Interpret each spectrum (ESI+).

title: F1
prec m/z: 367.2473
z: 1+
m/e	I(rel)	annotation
67.055	47	C5H7+
69.070	44	C5H9+
71.086	159	C5H11+
81.070	60	C6H9+
93.070	57	C7H9+
95.086	53	C7H11+
97.101	46	C7H13+
99.081	129	C6H11O+
107.086	49	C8H11+
151.112	65	C10H15O+
275.199	69
293.211	655	C18H29O3+ (loss of C3H6O2)
294.214	122
367.246	999	precursor
//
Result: Ion formula C21H35O5+; adduct and structure open. Estimated probability 0.96. RT = 5.6 min

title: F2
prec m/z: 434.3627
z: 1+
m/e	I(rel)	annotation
81.070	334	C6H9+
95.086	291	C7H11+
107.085	191	C8H11+
109.101	220	C8H13+
147.116	190	C11H15+
149.132	122	C11H17+
175.148	245	C13H19+
189.163	233	C14H21+
201.163	226	C15H21+
215.179	209	C16H23+
243.210	286	C18H27+
357.280	267	C24H37O2+ (loss of C3H11NO)
399.326	999	C27H43O2+ (loss of H2O + NH3)
400.330	210
//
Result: Ion formula C27H48NO3+; adduct and structure open. Estimated probability 1.00. RT = 5.7 min.
Structure candidates for C27H44O3 [M+NH4]+, most likely first: 3-hydroxy-5-cholestenoic acid, CC(CCCC(C)C1CCC2C3CC=C4CC(O)CCC4(C)C3CCC12C)C(=O)O 0.30; none of these 0.70

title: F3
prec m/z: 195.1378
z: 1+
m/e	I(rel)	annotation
67.055	461	C5H7+
79.054	235	C6H7+
81.070	999	C6H9+
93.070	564	C7H9+
95.086	291	C7H11+
107.086	304	C8H11+ (loss of C4H8O2)
113.964	855
131.974	437
135.044	670
135.117	659	C10H15+ (loss of C2H4O2)
149.133	259	C11H17+ (loss of CH2O2)
159.117	212	C12H15+ (loss of 2 H2O)
177.127	232	C12H17O+ (loss of H2O)
195.138	261	precursor
//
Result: Ion formula C12H19O2+; adduct and structure open. Estimated probability 1.00. RT = 5.7 min

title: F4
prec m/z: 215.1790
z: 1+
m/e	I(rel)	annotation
81.070	72	C6H9+
93.070	48	C7H9+
95.086	90	C7H11+
105.070	96	C8H9+
107.086	98	C8H11+
119.085	109	C9H11+ (loss of C7H12)
121.101	80	C9H13+ (loss of C7H10)
131.085	49	C10H11+ (loss of C6H12)
133.101	106	C10H13+ (loss of C6H10)
145.101	106	C11H13+ (loss of C5H10)
159.117	123	C12H15+ (loss of C4H8)
173.133	58	C13H17+ (loss of C3H6)
187.149	41	C14H19+ (loss of C2H4)
215.180	999	precursor
//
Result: Ion formula C16H23+; adduct and structure open. Estimated probability 1.00. RT = 5.8 min

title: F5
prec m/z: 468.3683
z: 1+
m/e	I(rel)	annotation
81.070	47	C6H9+
97.101	37	C7H13+
107.085	42	C8H11+
133.102	33	C10H13+
145.101	116	C11H13+
147.117	45	C11H15+
159.117	108	C12H15+
173.133	33	C13H17+
213.164	37	C16H21+
235.169	47	C15H23O2+
289.217	44
397.310	999	C27H41O2+ (loss of H9NO3)
398.312	97
415.322	443	C27H43O3+ (loss of 2 H2O + NH3)
//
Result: [M+NH4]+ of C27H46O5. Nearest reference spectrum trihydroxycholestanoic acid, CC(CCCC(C)C1CCC2C3C(O)CC4CC(O)CCC4(C)C3CC(O)C12C)C(=O)O; the fit is partial, so an isomer is as likely. RT = 5.8 min

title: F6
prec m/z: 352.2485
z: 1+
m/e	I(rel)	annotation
71.086	470	C5H11+
81.070	98	C6H9+
89.060	167
95.086	182	C7H11+
99.081	243	C6H11O+
151.112	437	C10H15O+
177.128	203	C12H17O+
212.164	137	C12H22NO2+
226.144	218	C12H20NO3+
292.226	759	C18H30NO2+ (loss of C2H4O2)
293.209	457
310.237	158	C18H32NO3+ (loss of C2H2O)
334.238	246	C20H32NO3+ (loss of H2O)
352.249	999	precursor
//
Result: Ion formula C20H34NO4+; adduct and structure open. Estimated probability 0.99. RT = 6.0 min

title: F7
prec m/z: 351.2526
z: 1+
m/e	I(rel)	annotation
71.086	755	C5H11+
81.070	279	C6H9+
83.086	211	C6H11+
90.977	273
93.070	424	C7H9+
95.085	253	C7H11+
99.080	492	C6H11O+
107.085	420	C8H11+
121.101	288	C9H13+
135.117	298	C10H15+
151.112	237	C10H15O+
179.143	999	C12H19O+
277.215	248	C18H29O2+ (loss of C3H6O2)
351.253	624	precursor
//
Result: Ion formula C21H35O4+; adduct and structure open. Estimated probability 1.00. RT = 6.0 min

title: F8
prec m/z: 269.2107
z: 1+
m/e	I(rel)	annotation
57.034	41	C3H5O+
67.055	47	C5H7+
81.070	95	C6H9+
85.101	73	C6H13+
95.085	76	C7H11+
113.096	78	C7H13O+
121.101	46	C9H13+
123.117	43	C9H15+
125.096	58	C8H13O+
141.127	188	C9H17O+
155.107	999	C9H15O2+
156.110	43
223.206	121	C15H27O+ (loss of CH2O2)
251.201	48	C16H27O2+ (loss of H2O)
//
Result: Ion formula C16H29O3+; adduct and structure open. Estimated probability 0.99. RT = 6.1 min

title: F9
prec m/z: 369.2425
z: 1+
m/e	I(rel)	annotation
79.054	66	C6H7+
81.070	93	C6H9+
93.070	74	C7H9+
95.085	85	C7H11+
99.080	70	C6H11O+
105.070	90	C8H9+
107.086	70	C8H11+
121.101	67	C9H13+
151.112	152	C10H15O+
161.132	68	C12H17+
195.117	72	C15H15+
277.216	173	C18H29O2+ (loss of C6H4O)
351.252	87
369.243	999	precursor
//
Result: The ion is best explained as C24H33O3+. RT = 6.1 min

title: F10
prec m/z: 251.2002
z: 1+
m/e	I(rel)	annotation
55.018	331	C3H3O+
55.055	243	C4H7+
67.055	217	C5H7+
80.948	280
81.070	330	C6H9+
93.070	283	C7H9+
95.085	378	C7H11+
97.101	219	C7H13+
107.086	271	C8H11+
109.101	244	C8H13+
121.101	269	C9H13+
125.096	999	C8H13O+
135.117	224	C10H15+
251.200	270	precursor
//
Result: Ion formula C16H27O2+; adduct and structure open. Estimated probability 1.00. RT = 6.1 min

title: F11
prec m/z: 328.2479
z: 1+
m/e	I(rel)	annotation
55.055	203	C4H7+
67.055	256	C5H7+
81.070	377	C6H9+
91.054	178	C7H7+
93.070	273	C7H9+
95.086	262	C7H11+
105.070	176	C8H9+
107.085	233	C8H11+
109.101	624	C8H13+
133.101	999	C10H13+
137.096	180	C9H13O+
151.112	565	C10H15O+
275.200	543	C18H27O2+ (loss of 2 H2O + NH3)
293.211	565	C18H29O3+ (loss of H2O + NH3)
//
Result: Ion formula C18H34NO4+; adduct and structure open. Estimated probability 1.00. RT = 6.1 min

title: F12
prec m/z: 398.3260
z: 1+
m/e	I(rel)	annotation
57.070	77	C4H9+
71.086	106	C5H11+
80.948	54
85.029	999	C4H5O2+
92.020	53
95.085	64	C7H11+
113.000	49
169.026	78
180.891	54
295.697	52
355.786	49
379.314	63
380.317	85
398.327	424	precursor
//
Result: Ion formula C23H44NO4+; adduct and structure open. Estimated probability 0.99. RT = 6.1 min

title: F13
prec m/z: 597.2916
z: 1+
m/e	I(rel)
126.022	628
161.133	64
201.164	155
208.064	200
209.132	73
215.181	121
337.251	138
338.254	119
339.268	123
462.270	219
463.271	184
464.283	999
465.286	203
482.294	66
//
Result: Not annotated. RT = 6.2 min

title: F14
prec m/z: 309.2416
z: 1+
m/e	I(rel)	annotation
67.055	552	C5H7+
71.086	595	C5H11+
81.070	479	C6H9+
83.086	275	C6H11+
93.070	567	C7H9+
95.086	336	C7H11+
97.101	451	C7H13+
99.081	504	C6H11O+
107.086	554	C8H11+
109.101	367	C8H13+
123.080	566	C8H11O+
125.096	572	C8H13O+
151.112	452	C10H15O+
277.215	999	C18H29O2+ (loss of CH4O)
//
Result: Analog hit: FA 18:3;O | [M+H]+ | delta +14.0157 | +CH2. (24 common, 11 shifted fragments) Ion C19H33O3+, neutral C19H32O3. Suggests one more CH2 (methylated form or homolog). Treat the relationship as a lead only. RT = 6.2 min

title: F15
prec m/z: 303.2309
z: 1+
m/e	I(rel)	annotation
67.055	295	C5H7+
81.070	229	C6H9+
84.960	305
90.977	320
91.054	739	C7H7+
95.086	236	C7H11+
131.086	342	C10H11+
145.101	240	C11H13+
180.102	217
201.127	250	C14H17O+
212.237	306
256.883	141
285.222	135	C20H29O+ (loss of H2O)
303.231	999	precursor
//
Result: Ion formula C20H31O2+; adduct and structure open. Estimated probability 0.98. RT = 6.2 min

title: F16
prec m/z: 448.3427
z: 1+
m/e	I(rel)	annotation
60.081	225	C3H10N+
67.055	106	C5H7+
69.070	53	C5H9+
79.054	54	C6H7+
81.070	93	C6H9+
85.029	999	C4H5O2+
93.070	96	C7H9+
95.086	102	C7H11+
107.086	66	C8H11+
118.050	86
121.101	60
135.116	57	C10H15+
313.707	54
448.342	668	precursor
//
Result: [M+H]+ of C27H45NO4. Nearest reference: CAR 20:4; the fit is partial. RT = 6.3 min

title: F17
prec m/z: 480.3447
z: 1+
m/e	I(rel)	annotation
69.070	95	C5H9+
81.070	98	C6H9+
83.086	81	C6H11+
86.096	418	C5H12N+
95.086	101	C7H11+
104.107	999	C5H14NO+
125.000	245	C2H6O4P+
126.022	98
165.091	533	C10H13O2+
181.025	165	C5H10O5P+
184.073	335	C5H15NO4P+
205.122	97	C13H17O2+
240.100	145	C8H19NO5P+
480.346	584	precursor
//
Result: Likely formula C24H50NO6P ([M+H]+, ion C24H51NO6P+). Class: Glycerophospholipids. Estimated probability 0.97. RT = 6.5 min

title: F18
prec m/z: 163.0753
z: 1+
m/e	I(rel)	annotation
72.937	38
82.014	55
84.960	33
100.024	326
105.034	999	C7H5O+ (loss of C3H6O)
106.037	45
113.964	152
116.071	41
116.966	53
118.035	144
131.974	54
139.982	153
140.030	115
163.075	318	precursor
//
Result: Ion formula C10H11O2+; adduct and structure open. Estimated probability 0.94. RT = 6.5 min.
Structure candidates, most likely first: 3-hydroxypropyl benzoate, O=C(OCCCO)c1ccccc1 as [M+H-H2O]+ 0.05; Benzoylacetone, CC(=O)CC(=O)c1ccccc1 as [M+H]+ 0.05; Allyl benzoate, C=CCOC(=O)c1ccccc1 as [M+H]+ 0.04; none of these 0.86

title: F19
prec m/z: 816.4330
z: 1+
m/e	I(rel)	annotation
86.097	434	C5H12N+
120.081	400	C8H10N+
131.049	707	C9H7O+
166.086	44	C9H12NO2+
233.165	361	C14H21N2O+
250.122	448	C17H16NO+
261.160	320	C15H21N2O2+
278.117	999	C18H16NO2+
279.121	79
279.170	132	C15H23N2O3+
374.244	39
391.202	416	C24H27N2O3+
392.206	42
538.271	57	C33H36N3O4+
//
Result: Likely formula C48H57N5O7 ([M+H]+, ion C48H58N5O7+). Estimated probability 0.96. RT = 6.5 min.
Structure candidates for C48H57N5O7 [M+H]+, most likely first: CC(C)CC(NC(=O)C(Cc1ccccc1)NC(=O)C(CC(C)C)NC(=O)C(Cc1ccccc1)NC(=O)C=Cc1ccccc1)C(=O)NC(Cc1ccccc1)C(=O)O (in silico) 0.18; none of these 0.82

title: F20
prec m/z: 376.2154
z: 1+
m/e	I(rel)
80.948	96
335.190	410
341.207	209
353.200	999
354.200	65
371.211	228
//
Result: Unassigned. RT = 6.8 min

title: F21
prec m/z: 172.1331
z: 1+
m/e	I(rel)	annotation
67.055	535	C5H7+
72.045	50
81.070	59	C6H9+ (loss of C3H9NO2)
83.086	63	C6H11+ (loss of C3H7NO2)
87.044	373	C4H7O2+ (loss of C5H11N)
89.071	68
95.086	64	C7H11+ (loss of C2H7NO2)
109.101	999	C8H13+ (loss of CH5NO2)
110.104	50
119.085	75	C9H11+ (loss of 2 H2O + NH3)
137.096	51	C9H13O+ (loss of H2O + NH3)
149.940	46
150.014	68
155.107	134	C9H15O2+ (loss of NH3)
//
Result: Ion formula C9H18NO2+; adduct and structure open. May be an in-source fragment. Estimated probability 1.00. RT = 7.1 min

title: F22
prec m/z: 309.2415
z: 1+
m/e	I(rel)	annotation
67.055	192	C5H7+
71.086	444	C5H11+
79.054	235	C6H7+
81.070	372	C6H9+
93.070	366	C7H9+
95.086	256	C7H11+
99.080	447	C6H11O+
107.086	316	C8H11+
121.101	325	C9H13+
133.101	137	C10H13+
135.117	366	C10H15+
151.112	163	C10H15O+
179.143	999	C12H19O+
277.217	401	C18H29O2+ (loss of CH4O)
//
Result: Ion formula C19H33O3+; adduct and structure open. Estimated probability 1.00. RT = 7.4 min

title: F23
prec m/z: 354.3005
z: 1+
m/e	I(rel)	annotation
71.086	265	C5H11+
81.070	162	C6H9+
82.945	258
90.976	273
93.070	104	C7H9+
95.085	110	C7H11+
99.080	228	C6H11O+
103.075	306	C5H11O2+
121.101	213	C9H13+
135.117	217	C10H15+
179.143	999	C12H19O+
277.215	839	C18H29O2+ (loss of C3H11NO)
308.899	556
309.241	199
//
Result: Ion formula C21H40NO3+; adduct and structure open. Estimated probability 0.91. RT = 7.4 min

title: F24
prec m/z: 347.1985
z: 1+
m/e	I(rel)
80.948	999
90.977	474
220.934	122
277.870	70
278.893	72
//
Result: No annotation. RT = 7.4 min

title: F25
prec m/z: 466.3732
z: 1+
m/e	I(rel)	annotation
50.925	36
51.962	33
57.070	209	C4H9+
59.049	37
71.086	258	C5H11+
73.029	460	C3H5O2+
85.101	67	C6H13+
89.060	999
133.086	533
177.112	88
239.150	457	C10H23O6+
421.352	102	C23H49O6+ (loss of CH3NO)
//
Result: Likely formula C24H48O7 ([M+NH4]+, ion C24H52NO7+). Estimated probability 0.90. RT = 7.9 min.
Structure candidates for C24H48O7 [M+NH4]+, most likely first: CCCCCCCCCCCCCC(=O)OCCOCCOCCOCCOCCO 0.07; CCCCCCCCCCCCCOCCOCCOCCOCCOCCOC=O (in silico) 0.07; CCCCCCCCCCCCOCCOCCOCCOCCOCCOC(C)=O 0.04; none of these 0.82

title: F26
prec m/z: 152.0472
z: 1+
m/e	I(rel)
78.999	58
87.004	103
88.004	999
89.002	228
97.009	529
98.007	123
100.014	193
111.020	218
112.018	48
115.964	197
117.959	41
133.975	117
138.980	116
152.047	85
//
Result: No confident match or formula. RT = 8.3 min

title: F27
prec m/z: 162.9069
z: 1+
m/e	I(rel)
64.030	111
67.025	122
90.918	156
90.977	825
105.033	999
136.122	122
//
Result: Not annotated. RT = 8.7 min

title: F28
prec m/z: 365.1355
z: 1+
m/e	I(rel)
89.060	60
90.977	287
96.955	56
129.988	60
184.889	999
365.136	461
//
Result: Unknown. RT = 9.1 min

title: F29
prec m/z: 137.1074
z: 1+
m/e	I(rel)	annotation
54.000	19
56.050	24	C3H6N+ (loss of C5H7N)
71.034	19
94.065	41	C6H8N+ (loss of C2H5N)
95.060	48	C5H7N2+ (loss of C3H6)
95.069	23
109.076	39	C6H9N2+ (loss of C2H4)
111.055	23
120.055	23
137.107	999	precursor
//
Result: Likely formula C8H12N2 ([M+H]+, ion C8H13N2+). Estimated probability 0.92. RT = 9.2 min.
Structure candidates for C8H12N2 [M+H]+, most likely first: 1,2,3,4,4a,5-hexahydro-1,7-naphthyridine, C1=NC=C2NCCCC2C1 0.22; betahistine, CNCCc1ccccn1 0.11; 6,7,8,9-tetrahydro-4H-pyrido[1,2-a]pyrimidine, C1=CN=C2CCCCN2C1 0.10; none of these 0.57

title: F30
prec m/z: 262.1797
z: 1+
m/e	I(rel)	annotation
57.070	47	C4H9+
58.066	225	C3H8N+
80.948	37
81.039	26
90.977	35
171.152	30
186.163	32
188.053	26
189.091	52	C12H13O2+ (loss of C4H11N)
224.914	26
262.180	999	precursor
//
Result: Ion formula C16H24NO2+; adduct and structure open. Estimated probability 0.99. RT = 9.5 min

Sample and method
Species: Mus musculus
Instrument: Q Exactive
Study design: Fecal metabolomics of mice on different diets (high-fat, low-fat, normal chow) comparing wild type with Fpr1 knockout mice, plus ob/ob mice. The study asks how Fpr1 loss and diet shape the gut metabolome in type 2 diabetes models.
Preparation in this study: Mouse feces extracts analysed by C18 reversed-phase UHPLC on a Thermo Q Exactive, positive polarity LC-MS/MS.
Material: feces
Medium: high-fat diet
Data set: SEED - Fpr1
Tags: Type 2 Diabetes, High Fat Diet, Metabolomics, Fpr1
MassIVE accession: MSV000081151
